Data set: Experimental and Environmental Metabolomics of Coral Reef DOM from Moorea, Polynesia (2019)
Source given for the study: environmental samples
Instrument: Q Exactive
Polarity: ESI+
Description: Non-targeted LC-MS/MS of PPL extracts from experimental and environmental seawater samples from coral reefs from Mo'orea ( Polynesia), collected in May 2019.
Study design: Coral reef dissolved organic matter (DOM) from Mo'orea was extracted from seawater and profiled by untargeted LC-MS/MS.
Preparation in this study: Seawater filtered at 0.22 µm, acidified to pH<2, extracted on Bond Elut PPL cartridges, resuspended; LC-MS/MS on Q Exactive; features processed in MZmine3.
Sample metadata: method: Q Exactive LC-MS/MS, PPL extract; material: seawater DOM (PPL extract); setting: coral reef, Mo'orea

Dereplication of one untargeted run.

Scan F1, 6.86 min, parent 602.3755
99.044 100 C5H7O2+
89.060 47 C4H9O2+
133.086 34 C6H13O3+
99.081 15 C6H11O+
215.128 14 C11H19O4+
87.044 13 C4H7O2+
143.107 10 C8H15O2+
81.070 10 C6H9+
117.055 10 C5H9O3+
187.133 8 C10H19O3+
177.112 8 C8H17O4+
585.349 5 C27H53O13+ loss of NH3
143.070 3
161.081 3
259.155 3
125.096 3
231.158 3
135.081 3
Interpretation: Ion C27H56NO13+, likely [M+NH4]+ of C27H52O13; structure open.

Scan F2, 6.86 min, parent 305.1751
227.143 100 C16H19O+ loss of C2H6O3
305.175 94 C18H25O4+ (precursor)
213.128 81 C15H17O+ loss of C3H8O3
195.117 77 C15H15+
209.133 58 C16H17+ loss of C2H8O4
269.154 55 C18H21O2+ loss of 2 H2O
185.133 52 C14H17+
287.165 45 C18H23O3+ loss of H2O
157.101 40 C12H13+
245.154 39 C16H21O2+ loss of C2H4O2
255.138 37 C17H19O2+ loss of CH6O2
129.018 36 C5H5O4+
115.076 36 C6H11O2+
237.128 35 C17H17O+ loss of CH8O3
183.117 34 C14H15+
199.148 33 C15H19+
143.086 31 C11H11+
145.101 30 C11H13+
Interpretation: Ion formula C18H25O4+; adduct and structure open.

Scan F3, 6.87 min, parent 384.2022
349.164 100 C19H25O6+ loss of H2O + NH3
367.175 68 C19H27O7+ loss of NH3
331.154 58 C19H23O5+ loss of 2 H2O + NH3
303.159 55 C18H23O4+ loss of CH7NO3
321.170 54 C18H25O5+ loss of CH5NO2
349.202 43
331.191 42
335.149 35 C18H23O6+ loss of CH7NO
307.154 34 C17H23O5+ loss of C2H7NO2
289.143 32 C17H21O4+ loss of C2H9NO3
285.149 29 C18H21O3+ loss of CH9NO4
257.154 28 C17H21O2+
243.138 27 C16H19O2+
271.133 26 C17H19O3+
317.138 25 C18H21O5+ loss of CH9NO2
303.195 21
229.123 21
367.137 21
Interpretation: Ion C19H30NO7+, likely [M+NH4]+ of C19H26O7; structure open.

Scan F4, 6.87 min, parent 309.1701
273.149 100 C17H21O3+ loss of 2 H2O
291.160 82 C17H23O4+ loss of H2O
255.138 76 C17H19O2+ loss of 3 H2O
241.200 56
309.170 53 C17H25O5+ (precursor)
245.154 48 C16H21O2+ loss of CH2O2 + H2O
145.101 41 C11H13+
231.138 40 C15H19O2+ loss of C2H6O3
227.143 38 C16H19O+ loss of CH6O4
105.070 36 C8H9+
213.092 33 C14H13O2+ loss of C3H12O3
185.133 33 C14H17+
157.101 33 C12H13+
171.118 32 C13H15+
161.096 31 C11H13O+
119.086 30 C9H11+
104.071 30
159.117 29 C12H15+
Interpretation: Ion formula C17H25O5+; adduct and structure open.

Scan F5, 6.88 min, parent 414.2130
379.176 100 C20H27O7+ loss of H2O + NH3
333.170 62 C19H25O5+ loss of CH7NO3
361.165 57 C20H25O6+ loss of 2 H2O + NH3
319.155 49 C18H23O5+ loss of C2H9NO3
397.189 43
301.144 40 C18H21O4+
315.160 40 C19H23O4+ loss of CH9NO4
365.160 39 C19H25O7+ loss of CH7NO
351.181 35 C19H27O6+ loss of CH5NO2
273.149 33 C17H21O3+
347.150 33 C19H23O6+ loss of CH9NO2
361.203 27
259.134 26
343.154 25 C20H23O5+ loss of H9NO3
287.165 25 C18H23O3+
337.165 25 C18H25O6+ loss of C2H7NO2
283.133 23 C18H19O3+
255.139 22 C17H19O2+
Interpretation: Ion C20H32NO8+, likely [M+NH4]+ of C20H28O8; structure open.
